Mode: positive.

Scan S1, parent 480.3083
[(341.2946, 32) (340.2918, 214) (339.2889, 999)(C21H39O3+) (308.2944, 186)(C20H38NO+) (265.2510, 57)(C18H33O+) (155.0097, 52)(C3H8O5P+) (121.0998, 36) (98.9832, 37) (95.0843, 54)(C7H11+)]
Fragments are those of a lysophosphatidylethanolamine. Mass fits LPE 18:1, C23H46NO7P, as [M+H]+. Eluted at 6.7 min.

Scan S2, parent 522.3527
[(522.3552, 43)(C26H53NO7P+ precursor) (481.2316, 34) (463.2191, 322) (339.2897, 222)(C24H37N+•) (186.0763, 32) (184.0727, 999)(C5H15NO4P+) (167.9784, 68) (124.9984, 96)(C2H6O4P+) (104.1059, 39)]
Lipid: LPC 18:1 (C26H52NO7P, [M+H]+). Eluted at 6.7 min.

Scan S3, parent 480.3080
[(341.2961, 31) (340.2914, 218) (339.2890, 999)(C21H39O3+) (309.2951, 41) (308.2941, 147)(C20H38NO+) (265.2525, 38) (155.0093, 51)(C3H8O5P+) (135.1158, 46)(C10H15+) (98.9828, 32) (95.0843, 40)(C7H11+)]
LPE 18:1, C23H46NO7P, [M+H]+; lysophosphatidylethanolamine by its class-specific fragments. Eluted at 6.7 min.

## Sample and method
Acquired on: impact
Study design: Pseudomonas aeruginosa PAO1 was grown statically for 72 h in synthetic cystic fibrosis sputum medium (SCFM1) with or without 0.5% porcine gastric mucin. The study asks how mucin changes secondary metabolite production, including siderophores. Uninoculated medium controls and standard mixes were also run.
Sample: time: 72 h; run type: medium control; medium: SCFM1 with 0.5% porcine gastric mucin
Data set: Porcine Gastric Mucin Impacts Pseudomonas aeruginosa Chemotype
